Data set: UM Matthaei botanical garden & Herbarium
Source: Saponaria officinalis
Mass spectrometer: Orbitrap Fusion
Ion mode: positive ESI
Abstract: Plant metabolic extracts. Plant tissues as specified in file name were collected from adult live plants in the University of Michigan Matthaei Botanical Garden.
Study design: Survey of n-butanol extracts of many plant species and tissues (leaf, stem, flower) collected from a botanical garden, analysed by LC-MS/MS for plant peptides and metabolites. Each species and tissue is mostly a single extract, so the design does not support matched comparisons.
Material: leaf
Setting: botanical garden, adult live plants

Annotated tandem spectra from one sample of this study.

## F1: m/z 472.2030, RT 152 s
67.0550 5 C5H7+
69.0342 17 C4H5O+
85.0289 33 C4H5O2+
91.0395 3
95.0495 30 C6H7O+
97.0288 5 C5H5O2+
113.0599 100 C6H9O2+
127.0391 16
145.0494 60 C6H9O4+
163.0600 37 C6H11O5+
289.0922 3
325.1127 16 C12H21O10+
334.9982 2
335.0324 4
-> Ion C18H34NO13+, likely [M+NH4]+ of C18H30O13; structure open. Estimated probability 0.99.

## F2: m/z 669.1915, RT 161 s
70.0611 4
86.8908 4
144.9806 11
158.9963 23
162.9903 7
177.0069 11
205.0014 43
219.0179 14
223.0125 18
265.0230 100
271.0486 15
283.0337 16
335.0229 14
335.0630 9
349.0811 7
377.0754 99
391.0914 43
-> No confident match or formula.

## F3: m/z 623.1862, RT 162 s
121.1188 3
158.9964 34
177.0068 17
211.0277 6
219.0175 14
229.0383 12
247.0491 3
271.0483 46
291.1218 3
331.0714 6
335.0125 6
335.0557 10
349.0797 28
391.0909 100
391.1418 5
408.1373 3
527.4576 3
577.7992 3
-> No annotation.

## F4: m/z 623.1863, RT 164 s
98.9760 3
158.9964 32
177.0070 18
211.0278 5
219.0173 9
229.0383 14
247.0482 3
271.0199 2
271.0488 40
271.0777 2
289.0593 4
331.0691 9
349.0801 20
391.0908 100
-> No annotation.

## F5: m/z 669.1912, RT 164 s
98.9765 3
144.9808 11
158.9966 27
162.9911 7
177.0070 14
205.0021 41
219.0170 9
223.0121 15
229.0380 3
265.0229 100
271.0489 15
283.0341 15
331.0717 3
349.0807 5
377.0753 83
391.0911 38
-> No confident match or formula.

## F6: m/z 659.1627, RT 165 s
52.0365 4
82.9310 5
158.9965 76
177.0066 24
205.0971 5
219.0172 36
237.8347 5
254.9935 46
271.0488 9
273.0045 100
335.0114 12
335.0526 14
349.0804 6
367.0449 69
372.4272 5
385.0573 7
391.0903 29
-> Unknown.

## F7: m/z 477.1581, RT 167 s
186.1840 3
334.9832 5
335.0198 10
335.0798 3
363.0876 4
365.1047 32 C12H22NaO11+
382.4363 3
393.6648 3
477.1564 100 C18H30NaO13+ precursor
-> Ion C18H30NaO13+, likely [M+Na]+ of C18H30O13; structure open. This ion alone may not settle the call. Estimated probability 0.92.

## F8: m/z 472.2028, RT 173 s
57.0344 2
67.0549 4
69.0311 2
69.0342 17 C4H5O+
85.0289 31 C4H5O2+
91.0394 5 C3H7O3+
95.0496 30 C6H7O+
97.0289 5 C5H5O2+
97.0649 3
113.0599 100 C6H9O2+
127.0390 19
145.0495 59 C6H9O4+
157.8944 2
160.0971 3
163.0600 31 C6H11O5+
163.8225 2
289.0915 2
325.1129 9 C12H21O10+
334.9994 5
335.0382 7
335.1115 3
-> Ion C18H34NO13+, likely [M+NH4]+ of C18H30O13; structure open. Likely class: Organooxygen compounds. Estimated probability 0.98.

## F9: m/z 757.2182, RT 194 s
82.8673 5
283.0598 58 C16H11O5+
313.0700 100 C17H13O6+
334.9716 18
335.0092 11 C7H11O15+
337.0704 70 C19H13O6+
361.0691 7
367.0815 35 C20H15O7+
378.7579 7
379.0797 65
397.0919 64 C21H17O8+
415.1029 44 C21H19O9+
445.1128 44 C22H21O10+
475.1228 64 C23H23O11+
499.1232 40 C25H23O11+
529.1339 50 C26H25O12+
541.1326 18
559.1449 39 C27H27O13+
577.1535 70 C27H29O14+
595.1567 9
670.5400 10
746.2634 9
746.3831 9
-> Ion formula C33H41O20+; adduct and structure open. Estimated probability 1.00.

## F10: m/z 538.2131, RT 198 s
69.0341 4 C4H5O+
71.0387 3
85.0289 66 C4H5O2+
91.0394 7 C3H7O3+
97.0288 22 C5H5O2+
109.0289 4 C6H5O2+
127.0392 31
137.0597 81 C8H9O2+
145.0495 64 C6H9O4+
156.0625 4
163.0598 15 C6H11O5+
179.0703 100 C10H11O3+
197.0807 23 C10H13O4+
263.0918 5 C14H15O5+
334.9897 9
335.0276 6
361.7694 4
-> Ion C22H36NO14+, likely [M+NH4]+ of C22H32O14; structure open. Estimated probability 0.98.

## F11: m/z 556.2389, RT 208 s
85.0289 5
127.0394 2
131.0492 9
137.0598 100 C8H9O2+
145.0493 2
151.0751 3
153.0547 13 C8H9O3+
157.0648 15 C11H9O+
161.0593 9
163.0755 17 C10H11O2+
175.0264 2
175.0752 47 C11H11O2+
179.0705 4
187.0754 37 C12H11O2+
189.0909 64 C12H13O2+
205.0862 10 C12H13O3+
207.1019 8 C12H15O3+
217.0860 19 C13H13O3+
219.1015 3
235.0961 5
239.0686 2
246.8327 2
263.1065 3
270.0892 9
271.0968 5 C16H15O4+
279.1013 7 C18H15O3+
283.0972 3
291.1015 19 C19H15O3+
309.1117 3
311.1278 52
323.1275 47
329.1378 7
341.1383 56
359.1520 2
401.8805 2
-> C26H34O12, [M+NH4]+, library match (level 2). SMILES C1(CO)OC(Oc2ccc(C3OCC(C(O)c4ccc(O)c(OC)c4)C3CO)cc2OC)C(O)C(O)C1O No standard was run, so an isomer is possible.

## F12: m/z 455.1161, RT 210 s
147.0440 1
149.0209 6 C6H6NaO3+
167.0318 1
185.0420 25 C6H10NaO5+
227.0525 1 C8H12NaO6+
267.0830 1 C11H16NaO6+
311.0736 3 C12H16NaO8+
329.0840 15 C12H18NaO9+
353.0857 1 C16H17O9+
393.1151 6 C17H22NaO9+ (loss of CH2O3)
395.0948 3 C16H20NaO10+ (loss of C2H4O2)
455.1153 100 C18H24NaO12+ precursor
-> C18H24O12, [M+Na]+: Licoagroside B or an isomer (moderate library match). Cc1occc(=O)c1OC1OC(COC(=O)CC(C)(O)CC(=O)O)C(O)C(O)C1O

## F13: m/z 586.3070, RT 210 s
69.0343 4
81.0704 4
83.0495 4 C5H7O+
85.0289 14 C4H5O2+
85.0653 4 C5H9O+
93.0704 12 C7H9+
99.0808 22 C6H11O+
105.0701 5 C8H9+
107.0857 13 C8H11+
109.1015 14 C8H13+
119.0858 8 C9H11+
121.1014 5 C9H13+
125.0957 6 C8H13O+
127.0392 6
133.1012 32 C10H13+
135.0805 45 C9H11O+
135.1169 12 C10H15+
137.0967 4
145.0496 6 C6H9O4+
147.1167 4 C11H15+
149.0959 9 C10H13O+
149.1322 10 C11H17+
151.1115 3
153.0910 57 C9H13O2+
155.1068 4
163.1480 3
167.1061 4
167.1432 6 C11H19O+
169.1220 8 C10H17O2+
173.1321 7 C13H17+
175.1482 37 C13H19+
191.1430 100 C13H19O+
193.1588 26 C13H21O+
209.1533 29 C13H21O2+
210.1603 5
211.1691 58 C13H23O2+
-> Ion C25H48NO14+, likely [M+NH4]+ of C25H44O14; structure open. Estimated probability 0.99.

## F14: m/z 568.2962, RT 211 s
81.0706 2
83.0497 7 C5H7O+
85.0289 11 C4H5O2+
92.9188 2
95.0495 7 C6H7O+
95.0858 3
97.0291 3
99.0444 4
105.0704 5 C8H9+
107.0857 5 C8H11+
109.0655 6 C7H9O+
109.1015 16 C8H13+
115.0759 5 C6H11O2+
119.0858 7 C9H11+
121.1013 5 C9H13+
123.1171 4 C9H15+
127.0400 5
133.1013 24 C10H13+
135.0805 4 C9H11O+
135.1173 13 C10H15+
145.0495 9 C6H9O4+
147.1167 12 C11H15+
149.1329 9 C11H17+
151.1116 8 C10H15O+
153.0910 15 C9H13O2+
163.1484 6 C12H19+
165.1276 5 C11H17O+
167.1432 9 C11H19O+
173.1324 43 C13H17+
175.1481 100 C13H19+
191.1429 72 C13H19O+
193.1581 4 C13H21O+
209.1535 89 C13H21O2+
227.1638 24 C13H23O3+
-> Ion C25H46NO13+, likely [M+NH4]+ of C25H42O13; structure open. Estimated probability 1.00.

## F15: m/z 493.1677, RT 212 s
73.9693 1
93.8986 1
99.0439 1 C5H7O2+
205.0471 17 C9H10NaO4+
229.9663 1
266.0759 11 C11H15NaO6+•
267.0850 2
338.9368 1
382.4406 1
385.3375 1
445.1423 1
493.1677 100 C22H30NaO11+ precursor
-> Ion C22H30NaO11+, likely [M+Na]+ of C22H30O11; structure open. Estimated probability 0.96.
Ranked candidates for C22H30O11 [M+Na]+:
- COc1cc(C(O)C(CO)Oc2c(OC)cc(C(O)C(O)CO)cc2OC)cc(OC)c1O (in silico), p=18%
- not listed, p=82%

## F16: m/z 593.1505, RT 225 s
245.1857 2
287.0544 4
299.0546 66 C16H11O6+
311.0546 4
325.0697 2
339.0855 5 C19H15O6+
353.0653 90 C19H13O7+
365.0655 7 C20H13O7+
367.0818 4
377.0642 8
383.0757 81 C20H15O8+
395.0758 56 C21H15O8+
413.0864 72 C21H17O9+
431.0969 100 C21H19O10+
515.1176 5 C25H23O12+ (loss of C2H6O3)
545.1299 4
557.1284 2
575.1412 2
593.1473 15 C27H29O15+ precursor
-> Ion formula C27H29O15+; adduct and structure open. Estimated probability 1.00.

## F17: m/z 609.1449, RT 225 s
85.0289 8 C4H5O2+
145.0493 4 C6H9O4+
172.9465 3
269.0445 19 C15H9O5+
281.0451 5 C16H9O5+
297.0393 30 C16H9O6+
299.0549 80 C16H11O6+
315.0497 5 C16H11O7+
317.1140 4
323.0540 34 C18H11O6+
327.0495 100 C17H11O7+
327.0886 5
335.0536 6
351.0500 43 C19H11O7+
353.0663 12 C19H13O7+
363.0492 5
365.0665 21 C20H13O7+
381.0602 39 C20H13O8+
383.0750 12 C20H15O8+
387.3226 4
393.0598 15
399.3429 4
401.0872 6 C20H17O9+
411.0686 20
429.0795 22
447.0925 17 C21H19O11+
516.2676 4
-> Ion formula C27H29O16+; adduct and structure open. Estimated probability 1.00.

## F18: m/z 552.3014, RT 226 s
105.0702 5 C8H9+
107.0858 6 C8H11+
119.0857 34 C9H11+
127.0392 3
133.1010 5 C10H13+
145.0493 3
175.1480 100 C13H19+
213.0655 13
214.0692 10
215.0912 4 C10H15O5+
233.1017 6 C10H17O6+
340.1001 4
358.1106 4
-> Ion C25H46NO12+, likely [M+NH4]+ of C25H42O12; structure open. Likely class: Prenol lipids. Estimated probability 0.95.
Ranked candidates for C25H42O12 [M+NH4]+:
- CC1=C(C=CC(C)OC2OC(CO)C(O)C(O)C2O)C(C)(C)CC(OC2OC(CO)C(O)C(O)C2O)C1, p=17%
- 3-hydroxy-beta-ionol 3-[glucosyl-(1->6)-glucoside], CC1=C(C=CC(C)O)C(C)(C)CC(OC2OC(COC3OC(CO)C(O)C(O)C3O)C(O)C(O)C2O)C1, p=9%
- not listed, p=74%
